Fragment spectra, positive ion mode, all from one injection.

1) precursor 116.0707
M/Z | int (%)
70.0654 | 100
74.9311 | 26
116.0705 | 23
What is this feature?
Likely formula C5H9NO2 ([M+H]+, ion C5H10NO2+). Class: Carboxylic acids and derivatives. Retention 0.3 min.
Ranked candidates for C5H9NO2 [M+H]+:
- 0.34 Proline, O=C(O)C1CCCN1
- 0.66 something else
Annotated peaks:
- 116.0705 precursor
- 70.0654 C4H8N+

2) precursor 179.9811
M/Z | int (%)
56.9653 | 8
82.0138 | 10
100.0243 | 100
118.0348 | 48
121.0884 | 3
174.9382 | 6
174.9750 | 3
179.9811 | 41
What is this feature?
No confident match or formula. Retention 0.4 min.

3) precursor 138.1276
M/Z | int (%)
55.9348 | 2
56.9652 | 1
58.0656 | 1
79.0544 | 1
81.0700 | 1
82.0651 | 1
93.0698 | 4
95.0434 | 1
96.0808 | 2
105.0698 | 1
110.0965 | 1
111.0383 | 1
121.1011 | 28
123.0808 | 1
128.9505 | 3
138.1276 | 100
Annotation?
Ion formula C9H16N+; adduct and structure open. Retention 0.5 min.
Annotated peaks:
- 138.1276 precursor
- 121.1011 C9H13+
- 96.0808 C6H10N+
- 93.0698 C7H9+
- 82.0651 C5H8N+

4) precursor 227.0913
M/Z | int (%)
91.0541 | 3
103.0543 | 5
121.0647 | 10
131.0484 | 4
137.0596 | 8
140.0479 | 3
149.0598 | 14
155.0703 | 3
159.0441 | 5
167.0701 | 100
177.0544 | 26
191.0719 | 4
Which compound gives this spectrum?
Likely formula C11H14O5 ([M+H]+, ion C11H15O5+). Retention 0.5 min.
Annotated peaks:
- 177.0544 C10H9O3+
- 167.0701 C9H11O3+
- 159.0441 C10H7O2+
- 149.0598 C9H9O2+
- 137.0596 C8H9O2+
- 121.0647 C8H9O+
- 103.0543 C8H7+

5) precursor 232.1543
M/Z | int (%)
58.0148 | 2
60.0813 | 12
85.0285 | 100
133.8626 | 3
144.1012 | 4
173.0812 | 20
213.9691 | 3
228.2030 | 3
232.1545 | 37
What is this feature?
Lipid: CAR 4:0 (C11H21NO4, [M+H]+). Retention 0.6 min.
Annotated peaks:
- 232.1545 precursor
- 173.0812 C8H13O4+
- 85.0285 C4H5O2+
- 60.0813 C3H10N+

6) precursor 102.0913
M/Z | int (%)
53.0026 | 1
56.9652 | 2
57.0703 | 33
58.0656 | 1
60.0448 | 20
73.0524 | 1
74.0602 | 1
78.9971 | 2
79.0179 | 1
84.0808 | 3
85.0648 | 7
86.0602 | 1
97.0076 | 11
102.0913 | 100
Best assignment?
Ion formula C5H12NO+; adduct and structure open. Retention 0.7 min.
Annotated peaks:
- 102.0913 precursor
- 85.0648 C5H9O+
- 84.0808 C5H10N+
- 60.0448 C2H6NO+
- 57.0703 C4H9+

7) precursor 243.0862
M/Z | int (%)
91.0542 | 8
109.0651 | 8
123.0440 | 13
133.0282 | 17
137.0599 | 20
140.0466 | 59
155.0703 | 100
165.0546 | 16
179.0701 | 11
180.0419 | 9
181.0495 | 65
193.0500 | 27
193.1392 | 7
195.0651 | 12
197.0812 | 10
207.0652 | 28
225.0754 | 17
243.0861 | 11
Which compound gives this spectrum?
Likely formula C11H14O6 ([M+H]+, ion C11H15O6+). Class: Organooxygen compounds. Retention 1.1 min.
Ranked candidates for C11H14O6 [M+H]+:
- 0.48 2,3-dihydroxy-1-(4-hydroxy-3,5-dimethoxyphenyl)propan-1-one, COc1cc(C(=O)C(O)CO)cc(OC)c1O
- 0.04 methyl 2-hydroxy-2-(4-hydroxy-3,5-dimethoxyphenyl)acetate, COC(=O)C(O)c1cc(OC)c(O)c(OC)c1
- 0.48 something else
Annotated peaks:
- 243.0861 precursor
- 225.0754 C11H13O5+
- 207.0652 C11H11O4+
- 197.0812 C10H13O4+
- 195.0651 C10H11O4+
- 193.0500 C10H9O4+
- 181.0495 C9H9O4+
- 179.0701 C10H11O3+
- 165.0546 C9H9O3+
- 155.0703 C8H11O3+
- 140.0466 C7H8O3+•
- 137.0599 C8H9O2+
- 133.0282 C8H5O2+
- 123.0440 C7H7O2+
- 109.0651 C7H9O+
- 91.0542 C7H7+

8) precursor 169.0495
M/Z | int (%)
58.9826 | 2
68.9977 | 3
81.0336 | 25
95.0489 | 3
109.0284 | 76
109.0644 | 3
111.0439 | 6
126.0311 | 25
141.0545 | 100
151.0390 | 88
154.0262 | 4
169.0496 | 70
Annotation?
Likely formula C8H8O4 ([M+H]+, ion C8H9O4+). Retention 1.6 min.
Ranked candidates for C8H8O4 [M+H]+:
- 0.30 2,6-Dimethoxyquinone, COC1=CC(=O)C=C(OC)C1=O
- 0.17 2,5-Dimethoxy-1,4-benzoquinone, COC1=CC(=O)C(OC)=CC1=O
- 0.09 4,5-dimethoxycyclohexa-3,5-diene-1,2-dione, COC1=CC(=O)C(=O)C=C1OC
- 0.05 3,5-dimethoxycyclohexa-3,5-diene-1,2-dione, COC1=CC(=O)C(=O)C(OC)=C1
- 0.39 something else
Annotated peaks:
- 169.0496 precursor
- 151.0390 C8H7O3+
- 141.0545 C7H9O3+
- 126.0311 C6H6O3+•
- 111.0439 C6H7O2+
- 109.0284 C6H5O2+
- 81.0336 C5H5O+

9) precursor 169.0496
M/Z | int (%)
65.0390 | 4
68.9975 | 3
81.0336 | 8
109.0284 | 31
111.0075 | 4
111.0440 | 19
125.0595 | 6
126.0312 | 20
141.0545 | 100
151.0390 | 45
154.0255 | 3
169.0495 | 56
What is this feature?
Likely formula C8H8O4 ([M+H]+, ion C8H9O4+). Retention 2.0 min.
Ranked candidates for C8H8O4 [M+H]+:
- 0.30 2,6-Dimethoxyquinone, COC1=CC(=O)C=C(OC)C1=O
- 0.17 2,5-Dimethoxy-1,4-benzoquinone, COC1=CC(=O)C(OC)=CC1=O
- 0.09 4,5-dimethoxycyclohexa-3,5-diene-1,2-dione, COC1=CC(=O)C(=O)C=C1OC
- 0.05 3,5-dimethoxycyclohexa-3,5-diene-1,2-dione, COC1=CC(=O)C(=O)C(OC)=C1
- 0.39 something else
Annotated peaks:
- 169.0495 precursor
- 151.0390 C8H7O3+
- 141.0545 C7H9O3+
- 126.0312 C6H6O3+•
- 125.0595 C7H9O2+
- 111.0440 C6H7O2+
- 111.0075 C5H3O3+
- 109.0284 C6H5O2+
- 81.0336 C5H5O+
- 65.0390 C5H5+

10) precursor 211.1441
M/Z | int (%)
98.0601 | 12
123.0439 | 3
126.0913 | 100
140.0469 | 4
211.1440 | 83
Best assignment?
Likely formula C11H18N2O2 ([M+H]+, ion C11H19N2O2+). Class: Carboxylic acids and derivatives. Retention 2.0 min.
Ranked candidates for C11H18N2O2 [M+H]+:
- 0.17 C=C(C)C(=O)NCCCNC(=O)C(=C)C
- 0.06 1-[3-(2-oxopyrrolidin-1-yl)propyl]pyrrolidin-2-one, O=C1CCCN1CCCN1CCCC1=O
- 0.77 something else
Annotated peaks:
- 211.1440 precursor
- 126.0913 C7H12NO+
- 98.0601 C5H8NO+

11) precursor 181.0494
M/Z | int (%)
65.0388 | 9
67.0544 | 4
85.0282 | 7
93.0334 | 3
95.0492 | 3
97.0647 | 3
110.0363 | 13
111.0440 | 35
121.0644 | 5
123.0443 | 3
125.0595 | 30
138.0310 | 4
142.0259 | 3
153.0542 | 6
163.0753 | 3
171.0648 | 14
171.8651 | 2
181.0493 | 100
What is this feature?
Ion formula C9H9O4+; adduct and structure open. Class: Benzene and substituted derivatives. Possibly formed in the source. Retention 2.3 min.
Annotated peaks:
- 181.0493 precursor
- 153.0542 C8H9O3+
- 138.0310 C7H6O3+•
- 125.0595 C7H9O2+
- 123.0443 C7H7O2+
- 111.0440 C6H7O2+
- 110.0363 C6H6O2+•
- 97.0647 C6H9O+
- 95.0492 C6H7O+
- 93.0334 C6H5O+
- 85.0282 C4H5O2+
- 67.0544 C5H7+
- 65.0388 C5H5+

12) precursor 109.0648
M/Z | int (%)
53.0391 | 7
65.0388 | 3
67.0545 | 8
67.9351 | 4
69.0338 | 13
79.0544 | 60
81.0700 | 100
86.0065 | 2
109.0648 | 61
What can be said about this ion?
Ion formula C7H9O+; adduct and structure open. Retention 2.3 min.
Annotated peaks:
- 109.0648 precursor
- 81.0700 C6H9+
- 79.0544 C6H7+
- 69.0338 C4H5O+
- 67.0545 C5H7+
- 53.0391 C4H5+

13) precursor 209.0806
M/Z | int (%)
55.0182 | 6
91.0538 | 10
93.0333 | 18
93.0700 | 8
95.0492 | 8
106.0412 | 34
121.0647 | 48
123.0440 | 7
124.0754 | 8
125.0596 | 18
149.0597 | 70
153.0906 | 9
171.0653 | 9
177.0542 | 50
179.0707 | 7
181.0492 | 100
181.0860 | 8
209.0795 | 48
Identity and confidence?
Ion formula C11H13O4+; adduct and structure open. Retention 2.4 min.
Annotated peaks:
- 209.0795 precursor
- 181.0860 C10H13O3+
- 181.0492 C9H9O4+
- 179.0707 C10H11O3+
- 177.0542 C10H9O3+
- 171.0653 C8H11O4+
- 153.0906 C9H13O2+
- 149.0597 C9H9O2+
- 125.0596 C7H9O2+
- 123.0440 C7H7O2+
- 121.0647 C8H9O+
- 106.0412 C7H6O+•
- 95.0492 C6H7O+
- 93.0700 C7H9+
- 93.0333 C6H5O+
- 91.0538 C7H7+
- 55.0182 C3H3O+

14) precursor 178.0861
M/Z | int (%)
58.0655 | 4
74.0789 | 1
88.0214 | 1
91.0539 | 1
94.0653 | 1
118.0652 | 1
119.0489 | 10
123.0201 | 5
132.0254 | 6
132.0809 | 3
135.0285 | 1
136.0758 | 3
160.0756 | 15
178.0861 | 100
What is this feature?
Likely formula C10H11NO2 ([M+H]+, ion C10H12NO2+). Retention 2.5 min.
Annotated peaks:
- 178.0861 precursor
- 160.0756 C10H10NO+
- 136.0758 C8H10NO+
- 132.0809 C9H10N+
- 119.0489 C8H7O+
- 118.0652 C8H8N+
- 94.0653 C6H8N+
- 91.0539 C7H7+
- 58.0655 C3H8N+

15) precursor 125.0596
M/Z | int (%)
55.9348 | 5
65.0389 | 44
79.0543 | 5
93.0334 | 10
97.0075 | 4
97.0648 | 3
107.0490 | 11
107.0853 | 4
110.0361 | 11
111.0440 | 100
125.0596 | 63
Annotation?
Ion formula C7H9O2+; adduct and structure open. Retention 2.5 min.
Ranked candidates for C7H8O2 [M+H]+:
- 0.27 Guaiacol, COc1ccccc1O
- 0.73 something else
Annotated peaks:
- 125.0596 precursor
- 111.0440 C6H7O2+
- 110.0361 C6H6O2+•
- 107.0490 C7H7O+
- 93.0334 C6H5O+
- 79.0543 C6H7+
- 65.0389 C5H5+

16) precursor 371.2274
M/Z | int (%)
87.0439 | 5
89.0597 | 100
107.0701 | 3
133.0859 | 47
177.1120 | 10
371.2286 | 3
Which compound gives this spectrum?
C16H34O9, seen as [M+H]+; assigned to Octaethylene glycol, OCCOCCOCCOCCOCCOCCOCCOCCO. Class: Organooxygen compounds. Retention 2.5 min.
Ranked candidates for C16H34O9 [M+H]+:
- 0.92 Octaethylene glycol, OCCOCCOCCOCCOCCOCCOCCOCCO
- 0.08 something else
Annotated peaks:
- 371.2286 precursor
- 177.1120 C8H17O4+ (piece *CCOCCOCCOCCO)
- 133.0859 C6H13O3+ (piece *CCOCCOCCO)
- 89.0597 C4H9O2+ (piece *CCOCCO)
- 87.0439 C4H7O2+

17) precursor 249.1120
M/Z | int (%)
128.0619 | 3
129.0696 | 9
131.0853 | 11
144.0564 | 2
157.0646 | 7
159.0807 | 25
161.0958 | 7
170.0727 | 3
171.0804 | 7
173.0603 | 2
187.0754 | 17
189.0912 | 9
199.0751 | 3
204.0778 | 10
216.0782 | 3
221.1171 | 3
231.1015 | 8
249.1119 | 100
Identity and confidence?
Level 3: related to the [M+H-H2O]+ ion of 1-[3-hydroxy-2-(2-hydroxypropan-2-yl)-2,3-dihydro-1-benzofuran-5-yl]ethanone, CC(=O)c1ccc2c(c1)C(O)C(C(C)(C)O)O2, with +CH2O (+30.0106 Da). That gives C14H17O4+. Treat the relationship as a lead only. Retention 2.5 min.
Annotated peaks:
- 249.1119 precursor
- 231.1015 C14H15O3+
- 216.0782 C13H12O3+•
- 204.0778 C12H12O3+•
- 199.0751 C13H11O2+
- 189.0912 C12H13O2+
- 187.0754 C12H11O2+
- 171.0804 C12H11O+
- 161.0958 C11H13O+
- 159.0807 C11H11O+
- 157.0646 C11H9O+
- 131.0853 C10H11+
- 129.0696 C10H9+

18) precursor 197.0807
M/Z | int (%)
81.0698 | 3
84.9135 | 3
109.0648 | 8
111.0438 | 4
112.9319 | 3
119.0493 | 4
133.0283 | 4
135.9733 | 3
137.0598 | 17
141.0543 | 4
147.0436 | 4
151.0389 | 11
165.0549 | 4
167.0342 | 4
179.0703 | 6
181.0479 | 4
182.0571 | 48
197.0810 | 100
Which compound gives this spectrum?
Likely formula C10H12O4 ([M+H]+, ion C10H13O4+). Retention 2.6 min.
Ranked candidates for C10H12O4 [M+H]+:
- 0.09 4-[(E)-2-hydroxyethenyl]-2,6-dimethoxyphenol, COc1cc(C=CO)cc(OC)c1O
- 0.06 4,7-dimethoxy-2,3-dihydro-1-benzofuran-5-ol, COc1cc(O)c(OC)c2c1OCC2
- 0.04 Aurantiogliocladin, COC1=C(OC)C(=O)C(C)=C(C)C1=O
- 0.04 CCC1=CC(=O)C(OC)=C(OC)C1=O (in silico)
- 0.77 something else
Annotated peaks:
- 197.0810 precursor
- 182.0571 C9H10O4+•
- 179.0703 C10H11O3+
- 167.0342 C8H7O4+
- 165.0549 C9H9O3+
- 151.0389 C8H7O3+
- 147.0436 C9H7O2+
- 141.0543 C7H9O3+
- 137.0598 C8H9O2+
- 133.0283 C8H5O2+
- 119.0493 C8H7O+
- 111.0438 C6H7O2+
- 109.0648 C7H9O+
- 81.0698 C6H9+

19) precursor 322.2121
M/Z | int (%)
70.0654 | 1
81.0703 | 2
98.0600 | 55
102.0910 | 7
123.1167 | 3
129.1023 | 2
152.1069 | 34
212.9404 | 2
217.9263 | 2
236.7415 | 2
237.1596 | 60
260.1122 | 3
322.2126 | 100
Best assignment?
Likely formula C17H27N3O3 ([M+H]+, ion C17H28N3O3+). Retention 2.6 min.
Annotated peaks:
- 322.2126 precursor
- 237.1596 C13H21N2O2+
- 152.1069 C9H14NO+
- 123.1167 C9H15+
- 102.0910 C5H12NO+
- 98.0600 C5H8NO+

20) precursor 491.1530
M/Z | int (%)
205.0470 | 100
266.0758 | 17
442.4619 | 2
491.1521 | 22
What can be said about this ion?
Unassigned. Retention 2.6 min.

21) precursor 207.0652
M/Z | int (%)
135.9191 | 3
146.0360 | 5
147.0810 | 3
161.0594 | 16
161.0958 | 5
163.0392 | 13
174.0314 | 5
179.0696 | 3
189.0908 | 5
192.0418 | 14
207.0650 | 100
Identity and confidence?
Ion formula C11H11O4+; adduct and structure open. Retention 2.6 min.
Ranked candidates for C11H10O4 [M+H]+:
- 0.07 COc1ccc2c(c1OC)C(=O)CC2=O (in silico)
- 0.05 7,8-Dimethoxycoumarin, COc1ccc2ccc(=O)oc2c1OC
- 0.88 something else
Annotated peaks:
- 207.0650 precursor
- 192.0418 C10H8O4+•
- 179.0696 C10H11O3+
- 174.0314 C10H6O3+•
- 163.0392 C9H7O3+
- 161.0594 C10H9O2+
- 146.0360 C9H6O2+•

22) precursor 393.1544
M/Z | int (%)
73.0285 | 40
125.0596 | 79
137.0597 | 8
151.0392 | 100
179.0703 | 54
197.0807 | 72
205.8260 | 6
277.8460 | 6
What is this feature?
Ion formula C20H25O8+; adduct and structure open. Class: Organooxygen compounds. Retention 2.6 min.
Annotated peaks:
- 197.0807 C10H13O4+
- 179.0703 C10H11O3+
- 151.0392 C8H7O3+
- 137.0597 C8H9O2+
- 125.0596 C7H9O2+
- 73.0285 C3H5O2+

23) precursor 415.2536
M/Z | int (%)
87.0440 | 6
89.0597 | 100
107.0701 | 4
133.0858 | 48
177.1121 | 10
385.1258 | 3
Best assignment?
C18H38O10, seen as [M+H]+; assigned to Nonaethylene glycol, OCCOCCOCCOCCOCCOCCOCCOCCOCCO. Class: Organooxygen compounds. Retention 2.7 min.
Ranked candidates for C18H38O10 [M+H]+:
- 0.92 Nonaethylene glycol, OCCOCCOCCOCCOCCOCCOCCOCCOCCO
- 0.08 something else
Annotated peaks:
- 177.1121 C8H17O4+ (piece *CCOCCOCCOCCO)
- 133.0858 C6H13O3+ (piece *CCOCCOCCO)
- 107.0701 C4H11O3+ (piece *OCCOCCO)
- 89.0597 C4H9O2+ (piece *CCOCCO)
- 87.0440 C4H7O2+

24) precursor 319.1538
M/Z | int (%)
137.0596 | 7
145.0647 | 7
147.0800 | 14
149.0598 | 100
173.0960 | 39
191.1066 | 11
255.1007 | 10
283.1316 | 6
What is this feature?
Tentative composition C18H23O5+. Retention 2.7 min.
Annotated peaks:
- 255.1007 C16H15O3+
- 191.1066 C12H15O2+
- 173.0960 C12H13O+
- 149.0598 C9H9O2+
- 147.0800 C10H11O+
- 145.0647 C10H9O+
- 137.0596 C8H9O2+

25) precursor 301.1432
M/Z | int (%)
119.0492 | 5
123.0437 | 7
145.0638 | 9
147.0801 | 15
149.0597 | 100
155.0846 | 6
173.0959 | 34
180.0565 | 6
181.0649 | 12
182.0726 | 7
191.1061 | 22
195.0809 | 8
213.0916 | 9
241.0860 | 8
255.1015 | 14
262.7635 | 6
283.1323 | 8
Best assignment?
Ion formula C18H21O4+; adduct and structure open. Retention 2.7 min.
Annotated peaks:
- 283.1323 C18H19O3+
- 255.1015 C16H15O3+
- 241.0860 C15H13O3+
- 213.0916 C14H13O2+
- 195.0809 C14H11O+
- 191.1061 C12H15O2+
- 181.0649 C13H9O+
- 173.0959 C12H13O+
- 155.0846 C12H11+
- 149.0597 C9H9O2+
- 147.0801 C10H11O+
- 145.0638 C10H9O+
- 123.0437 C7H7O2+
- 119.0492 C8H7O+

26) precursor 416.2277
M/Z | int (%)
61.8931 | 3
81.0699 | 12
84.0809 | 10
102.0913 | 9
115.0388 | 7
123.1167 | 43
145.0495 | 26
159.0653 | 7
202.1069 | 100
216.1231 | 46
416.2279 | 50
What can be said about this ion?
Likely formula C20H33NO8 ([M+H]+, ion C20H34NO8+). Retention 2.7 min.
Ranked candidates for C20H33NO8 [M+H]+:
- 0.21 COC(=O)CCC(=O)OC1CC(C)(C)N(CCOC(=O)CCC(=O)O)C(C)(C)C1 (in silico)
- 0.79 something else
Annotated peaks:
- 416.2279 precursor
- 216.1231 C10H18NO4+
- 202.1069 C9H16NO4+
- 159.0653 C7H11O4+
- 145.0495 C6H9O4+
- 123.1167 C9H15+
- 115.0388 C5H7O3+
- 102.0913 C5H12NO+
- 84.0809 C5H10N+
- 81.0699 C6H9+

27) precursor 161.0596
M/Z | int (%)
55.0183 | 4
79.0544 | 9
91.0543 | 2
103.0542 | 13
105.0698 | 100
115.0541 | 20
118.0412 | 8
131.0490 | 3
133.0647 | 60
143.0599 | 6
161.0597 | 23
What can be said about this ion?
Ion formula C10H9O2+; adduct and structure open. Retention 2.8 min.
Annotated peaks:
- 161.0597 precursor
- 133.0647 C9H9O+
- 115.0541 C9H7+
- 105.0698 C8H9+
- 103.0542 C8H7+
- 79.0544 C6H7+

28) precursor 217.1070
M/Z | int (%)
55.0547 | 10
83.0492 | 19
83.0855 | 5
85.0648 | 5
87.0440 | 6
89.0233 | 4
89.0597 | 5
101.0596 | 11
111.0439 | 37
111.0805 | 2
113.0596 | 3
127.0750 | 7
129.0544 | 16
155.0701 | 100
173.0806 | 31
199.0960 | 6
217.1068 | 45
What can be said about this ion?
Ion formula C10H17O5+; adduct and structure open. Retention 2.8 min.
Annotated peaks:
- 217.1068 precursor
- 199.0960 C10H15O4+
- 173.0806 C8H13O4+
- 155.0701 C8H11O3+
- 129.0544 C6H9O3+
- 127.0750 C7H11O2+
- 111.0439 C6H7O2+
- 101.0596 C5H9O2+
- 89.0597 C4H9O2+
- 87.0440 C4H7O2+
- 85.0648 C5H9O+
- 83.0855 C6H11+
- 83.0492 C5H7O+
- 55.0547 C4H7+

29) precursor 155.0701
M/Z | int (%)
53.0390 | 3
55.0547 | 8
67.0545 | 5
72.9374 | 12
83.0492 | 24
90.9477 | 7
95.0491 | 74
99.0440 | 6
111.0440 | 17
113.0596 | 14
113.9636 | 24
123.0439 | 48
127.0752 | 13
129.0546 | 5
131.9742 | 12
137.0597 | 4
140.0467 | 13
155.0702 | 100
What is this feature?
Ion formula C8H11O3+; adduct and structure open. Possibly formed in the source. Retention 2.8 min.
Annotated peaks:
- 155.0702 precursor
- 140.0467 C7H8O3+•
- 137.0597 C8H9O2+
- 129.0546 C6H9O3+
- 127.0752 C7H11O2+
- 123.0439 C7H7O2+
- 113.0596 C6H9O2+
- 111.0440 C6H7O2+
- 99.0440 C5H7O2+
- 95.0491 C6H7O+
- 83.0492 C5H7O+
- 67.0545 C5H7+
- 55.0547 C4H7+
- 53.0390 C4H5+

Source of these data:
Source given for the study: environmental samples
Mass spectrometer: Q Exactive
Sample: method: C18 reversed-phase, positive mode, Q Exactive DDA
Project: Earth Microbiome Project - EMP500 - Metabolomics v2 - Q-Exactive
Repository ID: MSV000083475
